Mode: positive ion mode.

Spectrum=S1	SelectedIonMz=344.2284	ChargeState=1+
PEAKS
328.205:86
327.201:289 <C14H31O8+>
302.020:90
177.113:118 <C8H17O4+ (*CCOCCOCCOCCO)>
134.090:45
133.086:589 <C6H13O3+ (*CCOCCOCCO)>
112.100:169
90.977:53
89.060:1000 <C4H9O2+ (*CCOCCO)>
87.044:55 <C4H7O2+>
//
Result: [M+NH4]+ of C14H30O8: heptaethylene glycol, OCCOCCOCCOCCOCCOCCOCCO. Observed at 3.0 min.
Chance of each structure for C14H30O8 [M+NH4]+: 0.94 heptaethylene glycol, OCCOCCOCCOCCOCCOCCOCCO | 0.06 none of these

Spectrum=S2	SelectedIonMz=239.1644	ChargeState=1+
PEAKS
198.223:85
181.123:60 <C11H17O2+>
163.112:90 <C11H15O+>
124.084:97
123.081:1000 <C8H11O+>
121.102:222 <C9H13+>
101.060:159 <C5H9O2+>
97.101:76 <C7H13+>
90.977:97
69.070:98 <C5H9+>
//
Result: C14H23O3+; most likely C14H22O3 as [M+H]+. No structure assigned. Observed at 4.8 min.

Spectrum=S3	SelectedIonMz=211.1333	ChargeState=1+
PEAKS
179.143:187
161.133:417
121.102:195 <C9H13+>
119.086:217 <C9H11+>
109.101:241 <C8H13+>
97.065:211 <C6H9O+>
95.086:1000 <C7H11+>
83.086:190 <C6H11+>
81.070:415 <C6H9+>
73.040:176
//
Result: Composition C12H19O3+; not identified further. Observed at 4.9 min.

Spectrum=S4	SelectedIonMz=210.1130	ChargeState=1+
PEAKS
210.113:1000 <C11H16NO3+ (precursor)>
192.102:286 <C11H14NO2+>
151.112:99 <C10H15O+>
151.039:739 <C8H7O3+>
146.030:75
138.028:122
109.101:80 <C8H13+>
80.948:289
60.081:223 <C3H10N+>
58.066:102 <C3H8N+>
//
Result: Composition C11H16NO3+; not identified further. Observed at 2.5 min.

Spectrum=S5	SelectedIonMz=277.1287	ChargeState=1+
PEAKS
203.092:32 <C9H15O5+>
158.053:97
157.050:1000 <C7H9O4+>
139.003:34
133.050:155 <C5H9O4+>
129.019:108 <C5H5O4+>
115.039:39 <C5H7O3+>
105.018:74 <C3H5O4+>
80.948:72
//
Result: [M+H]+ of Triethyl citrate (C12H20O7); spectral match. CCOC(=O)CC(O)(CC(=O)OCC)C(=O)OCC. Observed at 4.7 min.

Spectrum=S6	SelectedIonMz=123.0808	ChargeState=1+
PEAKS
123.081:1000 <C8H11O+ (precursor)>
118.035:36
100.025:148
96.045:72
95.086:78 <C7H11+>
95.049:67 <C6H7O+>
88.023:105
79.018:216 <C5H3O+>
67.055:35 <C5H7+>
56.965:62
//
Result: C8H11O+; most likely C8H10O as [M+H]+. No structure assigned. Observed at 2.6 min.

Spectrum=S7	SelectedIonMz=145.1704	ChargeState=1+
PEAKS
128.020:144
123.965:69
122.020:203
121.967:195
118.065:49
103.956:58
101.116:70
100.112:1000 <C6H14N+>
84.960:188
72.081:70 <C4H10N+>
//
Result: C8H21N2+; most likely C8H20N2 as [M+H]+. No structure assigned. Observed at 1.0 min.

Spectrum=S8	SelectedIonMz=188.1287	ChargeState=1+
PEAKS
171.102:251 <C9H15O3+>
153.091:504 <C9H13O2+>
127.112:114 <C8H15O+>
125.097:832 <C8H13O+>
111.081:1000 <C7H11O+>
107.086:206 <C8H11+>
93.070:192 <C7H9+>
83.086:161 <C6H11+>
71.050:122 <C4H7O+>
55.055:90 <C4H7+>
//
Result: C9H18NO3+; most likely C9H14O3 as [M+NH4]+. No structure assigned. Observed at 3.8 min.
Chance of each structure for C9H14O3 [M+NH4]+: 0.06 5-acetyl-4,4,5-trimethyloxolan-2-one, CC(=O)C1(C)OC(=O)CC1(C)C | 0.04 7-acetyl-7-methyloxepan-2-one, CC(=O)C1(C)CCCCC(=O)O1 | 0.90 none of these

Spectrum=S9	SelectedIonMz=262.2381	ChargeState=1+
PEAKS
262.238:1000 <C14H32NO3+ (precursor)>
214.217:283 <C13H28NO+>
122.081:73 <C4H12NO3+>
90.977:268
88.076:44 <C4H10NO+>
80.948:165
74.060:41 <C3H8NO+>
58.066:62 <C3H8N+>
57.070:23 <C4H9+>
56.050:35 <C3H6N+>
//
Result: Composition C14H32NO3+; not identified further. Observed at 4.5 min.
Chance of each structure for C14H32NO3 [M]+: 0.15 CCCCCCCCCC[N+](O)(CCO)CCO (in silico) | 0.85 none of these

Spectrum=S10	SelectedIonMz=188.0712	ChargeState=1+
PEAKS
188.071:496 <C11H10NO2+ (precursor)>
153.091:96
148.978:92
147.064:135
146.060:1000 <C9H8NO+>
144.081:219 <C10H10N+>
125.016:95
118.065:219 <C8H8N+>
111.081:142
109.065:239
//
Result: Composition C11H10NO2+; not identified further. Observed at 2.7 min.

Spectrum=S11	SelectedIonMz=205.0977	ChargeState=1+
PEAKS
189.075:139
188.071:1000 <C11H10NO2+>
169.086:78
159.092:76 <C10H11N2+>
147.081:47
147.064:85
146.060:770 <C9H8NO+>
144.081:124 <C10H10N+>
118.066:48 <C8H8N+>
109.065:82
//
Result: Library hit: Tryptophan; C11H12N2O2; [M+H]+; NC(Cc1c[nH]c2ccccc12)C(=O)O. The spectrum does not separate it from O=C(O)CNCc1c[nH]c2ccccc12. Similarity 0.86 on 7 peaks. Observed at 2.7 min.

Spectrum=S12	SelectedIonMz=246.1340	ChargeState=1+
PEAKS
229.108:120 <C11H17O5+>
170.090:116
169.086:990 <C9H13O3+>
124.087:507
123.081:219 <C8H11O+>
111.044:78 <C6H7O2+>
110.069:83
109.065:1000 <C7H9O+>
81.070:167 <C6H9+>
64.978:141
//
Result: C11H20NO5+; most likely C11H16O5 as [M+NH4]+. No structure assigned. Observed at 4.2 min.

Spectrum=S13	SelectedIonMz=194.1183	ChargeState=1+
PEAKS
194.118:1000 <C11H16NO2+ (precursor)>
172.978:53
170.973:147
149.962:61
142.979:88
141.971:63
135.044:516 <C8H7O2+>
131.951:54
89.060:56
58.066:160 <C3H8N+>
//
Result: Composition C11H16NO2+; not identified further. Observed at 2.1 min.
Chance of each structure: 0.06 4-[2-(methylamino)propyl]benzoic acid, CNC(C)Cc1ccc(C(=O)O)cc1 as [M+H]+ | 0.06 3,4-Methylenedioxy-N-methylamphetamine (MDMA), CNC(C)Cc1ccc2c(c1)OCO2 as [M+H]+ | 0.05 (4-carboxyphenyl)methyl-trimethylazanium, C[N+](C)(C)Cc1ccc(C(=O)O)cc1 as [M]+ | 0.83 none of these

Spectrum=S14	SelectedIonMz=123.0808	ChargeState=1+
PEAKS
123.081:1000 <C8H11O+ (precursor)>
105.070:41 <C8H9+>
100.025:68
97.065:47 <C6H9O+>
96.044:117
95.049:119 <C6H7O+>
88.023:44
81.070:48 <C6H9+>
79.018:79 <C5H3O+>
67.055:58 <C5H7+>
//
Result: C8H11O+; most likely C8H10O as [M+H]+. No structure assigned. Observed at 1.9 min.

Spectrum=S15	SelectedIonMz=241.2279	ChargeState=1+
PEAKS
241.228:1000 <C14H29N2O+ (precursor)>
198.222:72 <C13H28N+>
159.970:42
111.117:63 <C8H15+>
97.101:63 <C7H13+>
83.086:107 <C6H11+>
73.040:695 <C2H5N2O+>
69.070:117 <C5H9+>
61.040:151
57.070:37 <C4H9+>
//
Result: C14H29N2O+; most likely C14H28N2O as [M+H]+. No structure assigned. Observed at 5.0 min.
Chance of each structure for C14H28N2O [M+H]+: 0.08 4-undecylimidazolidin-2-one, CCCCCCCCCCCC1CNC(=O)N1 | 0.07 5,5-dipentyl-1,3-diazinan-2-one, CCCCCC1(CCCCC)CNC(=O)NC1 | 0.04 4,5,6-tri(propan-2-yl)-1,3-diazepan-2-one, CC(C)C1CNC(=O)NC(C(C)C)C1C(C)C | 0.03 CCCCCC1(CCCCC)CCNC(=O)N1 (in silico) | 0.78 none of these

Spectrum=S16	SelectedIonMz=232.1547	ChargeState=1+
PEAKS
164.921:130
137.097:89 <C9H13O+>
123.081:166 <C8H11O+>
109.101:94 <C8H13+>
101.060:127 <C5H9O2+>
99.044:286 <C5H7O2+>
98.068:74
97.065:1000 <C6H9O+>
96.922:131
95.086:251 <C7H11+>
//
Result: C11H22NO4+; most likely C11H18O4 as [M+NH4]+. No structure assigned. Observed at 4.3 min.

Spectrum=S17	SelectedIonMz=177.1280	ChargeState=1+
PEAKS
159.117:207 <C12H15+>
135.117:131 <C10H15+>
128.951:249
119.086:133 <C9H11+>
119.050:1000 <C8H7O+>
91.891:133
91.054:390 <C7H7+>
88.022:243
60.045:131
58.066:354
//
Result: Composition C12H17O+; not identified further. Observed at 4.8 min.

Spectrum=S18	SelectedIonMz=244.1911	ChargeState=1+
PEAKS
227.184:159
226.180:1000 <C13H24NO2+>
208.170:115 <C13H22NO+>
181.159:64 <C12H21O+>
180.175:294 <C12H22N+>
163.148:153 <C12H19+>
107.086:70 <C8H11+>
95.086:76 <C7H11+>
83.086:89 <C6H11+>
81.070:102 <C6H9+>
//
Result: C13H26NO3+; most likely C13H25NO3 as [M+H]+. No structure assigned. Likely class: Fatty Acyls. Observed at 4.8 min.
Chance of each structure for C13H25NO3 [M+H]+: 0.21 13-amino-13-oxotridecanoic acid, NC(=O)CCCCCCCCCCCC(=O)O (in silico) | 0.79 none of these

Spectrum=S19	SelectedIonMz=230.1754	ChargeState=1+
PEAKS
213.169:137
212.165:1000 <C12H22NO2+>
194.155:94 <C12H20NO+>
167.143:85 <C11H19O+>
166.159:260 <C11H20N+>
149.133:193 <C11H17+>
111.081:78 <C7H11O+>
97.065:92 <C6H9O+>
83.086:131 <C6H11+>
81.070:88 <C6H9+>
//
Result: C12H24NO3+; most likely C12H23NO3 as [M+H]+. No structure assigned. Likely class: Fatty Acyls. Observed at 4.5 min.
Chance of each structure for C12H23NO3 [M+H]+: 0.21 12-amino-12-oxododecanoic acid, NC(=O)CCCCCCCCCCC(=O)O (in silico) | 0.79 none of these

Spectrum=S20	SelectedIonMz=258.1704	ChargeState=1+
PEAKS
241.144:312 <C13H21O4+>
224.137:83
223.133:328 <C13H19O3+>
205.123:105 <C13H17O2+>
195.139:121 <C12H19O2+>
135.117:91 <C10H15+>
121.101:102 <C9H13+>
113.060:1000 <C6H9O2+>
111.081:507 <C7H11O+>
95.086:74 <C7H11+>
//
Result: C13H24NO4+; most likely C13H20O4 as [M+NH4]+. No structure assigned. Observed at 4.6 min.

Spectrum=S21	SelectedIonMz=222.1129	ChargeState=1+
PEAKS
222.113:1000 <C12H16NO3+ (precursor)>
200.973:85
178.123:417 <C11H16NO+>
165.055:155 <C9H9O3+>
155.975:134
135.044:76 <C8H7O2+>
119.049:506 <C8H7O+>
93.070:96 <C7H9+>
91.054:145 <C7H7+>
58.066:380 <C3H8N+>
//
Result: Composition C12H16NO3+; not identified further. Observed at 1.6 min.

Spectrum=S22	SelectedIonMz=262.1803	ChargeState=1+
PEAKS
262.181:1000 <C16H24NO2+ (precursor)>
245.154:35 <C16H21O2+>
189.092:59 <C12H13O2+>
167.107:36 <C10H15O2+>
113.060:21 <C6H9O2+>
99.080:16 <C6H11O+>
90.977:129
80.948:66
58.066:253 <C3H8N+>
57.070:46 <C4H9+>
//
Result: Composition C16H24NO2+; not identified further. Observed at 3.9 min.

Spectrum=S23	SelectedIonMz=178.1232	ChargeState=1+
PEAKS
178.123:1000 <C11H16NO+ (precursor)>
155.975:72
137.096:47 <C9H13O+>
121.065:134 <C8H9O+>
119.050:454 <C8H7O+>
91.054:348 <C7H7+>
88.022:73
73.029:70
60.045:177 <C2H6NO+>
58.066:227 <C3H8N+>
//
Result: C11H16NO+; most likely C11H15NO as [M+H]+. No structure assigned. Observed at 3.1 min.

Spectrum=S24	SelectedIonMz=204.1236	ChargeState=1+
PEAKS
169.086:737 <C9H13O3+>
146.962:87
141.092:97 <C8H13O2+>
128.951:101
123.081:243 <C8H11O+>
111.044:92 <C6H7O2+>
110.069:111
109.065:1000 <C7H9O+>
90.977:193
58.066:110
//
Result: C9H18NO4+; most likely C9H14O4 as [M+NH4]+. No structure assigned. Observed at 3.3 min.
Chance of each structure for C9H14O4 [M+NH4]+: 0.06 3-(2,2-dimethyl-5-oxooxolan-3-yl)propanoic acid, CC1(C)OC(=O)CC1CCC(=O)O | 0.04 3-hydroxy-5,5-dimethyl-3-(2-oxopropyl)oxolan-2-one, CC(=O)CC1(O)CC(C)(C)OC1=O | 0.90 none of these

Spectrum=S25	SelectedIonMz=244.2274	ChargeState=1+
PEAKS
244.228:347 <C14H30NO2+ (precursor)>
227.201:219 <C14H27O2+>
226.217:1000 <C14H28NO+>
169.086:281
121.102:195 <C9H13+>
109.065:170 <C7H9O+>
107.967:215
100.076:186 <C5H10NO+>
95.086:164 <C7H11+>
71.050:246 <C4H7O+>
//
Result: Composition C14H30NO2+; not identified further. Observed at 4.6 min.

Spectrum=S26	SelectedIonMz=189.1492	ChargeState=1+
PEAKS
171.138:399 <C10H19O2+>
153.128:148 <C10H17O+>
135.117:236 <C10H15+>
109.101:153 <C8H13+>
107.086:201 <C8H11+>
93.070:284 <C7H9+>
85.065:222 <C5H9O+>
81.070:160 <C6H9+>
71.050:1000 <C4H7O+>
67.055:165 <C5H7+>
//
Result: C10H21O3+; most likely C10H20O3 as [M+H]+. No structure assigned. Observed at 3.1 min.
Chance of each structure for C10H20O3 [M+H]+: 0.06 10-Hydroxydecanoic acid, O=C(O)CCCCCCCCCO | 0.04 2,6-Dimethyl-7-octene-2,3,6-triol, C=CC(C)(O)CCC(O)C(C)(C)O | 0.90 none of these

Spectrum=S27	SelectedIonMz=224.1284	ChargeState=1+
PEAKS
224.128:1000 <C12H18NO3+ (precursor)>
200.973:131
177.957:81
165.055:298 <C9H9O3+>
155.975:125
121.065:202 <C8H9O+>
113.964:87
93.070:254 <C7H9+>
79.055:99 <C6H7+>
58.066:133 <C3H8N+>
//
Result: Composition C12H18NO3+; not identified further. Observed at 1.6 min.

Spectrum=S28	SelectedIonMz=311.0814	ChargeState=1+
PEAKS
311.081:1000 <C12H15N4O4S+ (precursor)>
245.104:173 <C12H13N4O2+>
218.023:106 <C6H8N3O4S+>
157.080:55
157.015:37
156.077:744 <C6H10N3O2+>
156.012:675 <C6H6NO2S+>
155.069:47
108.045:340 <C6H6NO+>
92.050:123 <C6H6N+>
//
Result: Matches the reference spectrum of Sulfadimethoxine. Formula C12H14N4O4S, ion [M+H]+, structure COc1cc(NS(=O)(=O)c2ccc(N)cc2)nc(OC)n1. Alternative with the same formula: Sulfadoxine (COc1ncnc(NS(=O)(=O)c2ccc(N)cc2)c1OC). Observed at 4.4 min.

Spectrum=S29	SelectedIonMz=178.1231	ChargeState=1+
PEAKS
178.123:1000 <C11H16NO+ (precursor)>
155.975:45
131.975:74
121.065:59 <C8H9O+>
120.053:28
119.049:381 <C8H7O+>
115.980:27
91.054:125 <C7H7+>
88.022:49
58.066:184 <C3H8N+>
//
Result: Composition C11H16NO+; not identified further. Observed at 2.5 min.
Chance of each structure for C11H16NO [M]+: 0.34 (3-formylphenyl)methyl-trimethylazanium, C[N+](C)(C)Cc1cccc(C=O)c1 | 0.27 (2-formylphenyl)methyl-trimethylazanium, C[N+](C)(C)Cc1ccccc1C=O | 0.16 trimethyl(phenacyl)azanium, C[N+](C)(C)CC(=O)c1ccccc1 | 0.04 (4-formylphenyl)methyl-trimethylazanium, C[N+](C)(C)Cc1ccc(C=O)cc1 | 0.19 none of these

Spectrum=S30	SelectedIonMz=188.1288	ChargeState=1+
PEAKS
171.138:139
170.118:188 <C9H16NO2+>
153.091:781 <C9H13O2+>
135.117:158
125.097:736 <C8H13O+>
111.081:1000 <C7H11O+>
107.086:324 <C8H11+>
93.070:203 <C7H9+>
83.086:137 <C6H11+>
71.049:502 <C4H7O+>
//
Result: Composition C9H18NO3+; not identified further. Observed at 3.4 min.

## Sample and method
MS platform: Q Exactive
Run type: blank
Study: Nicotine Feeding Response Metabolomics
